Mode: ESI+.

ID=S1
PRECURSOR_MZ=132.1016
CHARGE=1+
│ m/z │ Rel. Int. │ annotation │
│ 84.014 │ 7 │  │
│ 86.095 │ 55 │ C5H12N+ loss of CH2O2 │
│ 113.963 │ 6 │  │
│ 118.907 │ 6 │  │
│ 119.000 │ 5 │  │
│ 120.029 │ 7 │  │
│ 129.031 │ 5 │  │
│ 132.102 │ 100 │ C6H14NO2+ (precursor) │
Annotation: Likely formula C6H13NO2 ([M+H]+, ion C6H14NO2+). Class: Carboxylic acids and derivatives. (p = 0.98). tR 2.6 min.
Possible structures for C6H13NO2 [M+H]+ (probability): Isoleucine, CCC(C)C(N)C(=O)O (0.13) | Leucine, CC(C)CC(N)C(=O)O (0.05) | other (0.82)

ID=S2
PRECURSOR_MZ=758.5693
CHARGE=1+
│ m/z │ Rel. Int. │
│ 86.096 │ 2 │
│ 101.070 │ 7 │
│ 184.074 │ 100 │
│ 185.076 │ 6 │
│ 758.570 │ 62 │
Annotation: Lipid: PC 34:2 (C42H80NO8P, [M+H]+). Only the total of carbons and double bonds is known. tR 12.2 min.

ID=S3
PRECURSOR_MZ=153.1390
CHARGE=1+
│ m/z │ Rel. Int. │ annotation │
│ 112.114 │ 5 │  │
│ 124.087 │ 6 │  │
│ 124.111 │ 5 │ C8H14N+ loss of CH3N │
│ 136.112 │ 9 │ C9H14N+ loss of NH3 │
│ 153.138 │ 100 │ C9H17N2+ (precursor) │
Annotation: The ion is C9H17N2+. (p = 0.99). tR 12.3 min.

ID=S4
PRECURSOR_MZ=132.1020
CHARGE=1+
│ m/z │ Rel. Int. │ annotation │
│ 86.046 │ 8 │  │
│ 86.096 │ 100 │ C5H12N+ loss of CH2O2 │
│ 87.101 │ 13 │  │
│ 89.002 │ 5 │  │
│ 97.008 │ 12 │  │
│ 98.007 │ 14 │  │
│ 100.012 │ 11 │  │
│ 109.105 │ 5 │  │
│ 115.957 │ 6 │  │
│ 116.975 │ 12 │  │
│ 121.966 │ 25 │  │
│ 132.101 │ 71 │ C6H14NO2+ (precursor) │
Annotation: Likely formula C6H13NO2 ([M+H]+, ion C6H14NO2+). Class: Carboxylic acids and derivatives. (p = 0.95). tR 12.9 min.
Possible structures for C6H13NO2 [M+H]+ (probability): Leucine, CC(C)CC(N)C(=O)O (0.26) | Isoleucine, CCC(C)C(N)C(=O)O (0.04) | other (0.70)

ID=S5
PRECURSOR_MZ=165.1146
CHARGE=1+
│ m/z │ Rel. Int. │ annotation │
│ 83.057 │ 16 │  │
│ 120.081 │ 6 │  │
│ 123.093 │ 15 │ C7H11N2+ loss of CH2N2 │
│ 124.073 │ 14 │  │
│ 124.088 │ 20 │ C6H10N3+ loss of C2H3N │
│ 135.054 │ 8 │  │
│ 138.089 │ 8 │  │
│ 148.085 │ 54 │ C8H10N3+ loss of NH3 │
│ 149.077 │ 7 │  │
│ 150.162 │ 6 │  │
│ 165.114 │ 100 │ C8H13N4+ (precursor) │
Annotation: The ion is C8H13N4+. (p = 1.00). tR 14.5 min.

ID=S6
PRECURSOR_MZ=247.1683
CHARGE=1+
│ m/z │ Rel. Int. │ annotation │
│ 105.111 │ 13 │  │
│ 107.061 │ 9 │ C6H7N2+ │
│ 107.966 │ 7 │  │
│ 124.087 │ 100 │ C6H10N3+ │
│ 125.092 │ 5 │  │
│ 148.088 │ 21 │ C8H10N3+ loss of C4H9N3 │
│ 158.153 │ 10 │  │
│ 166.119 │ 5 │  │
│ 178.003 │ 10 │  │
│ 221.020 │ 4 │  │
│ 230.111 │ 6 │  │
│ 232.860 │ 6 │  │
│ 245.137 │ 6 │  │
│ 247.168 │ 37 │ C12H19N6+ (precursor) │
Annotation: The ion is C12H19N6+. (p = 0.97). tR 14.5 min.

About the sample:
Mass spectrometer: maXis
Study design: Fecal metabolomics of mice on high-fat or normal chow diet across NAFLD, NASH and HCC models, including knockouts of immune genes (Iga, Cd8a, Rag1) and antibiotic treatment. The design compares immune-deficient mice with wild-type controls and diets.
Run type: blank
Method: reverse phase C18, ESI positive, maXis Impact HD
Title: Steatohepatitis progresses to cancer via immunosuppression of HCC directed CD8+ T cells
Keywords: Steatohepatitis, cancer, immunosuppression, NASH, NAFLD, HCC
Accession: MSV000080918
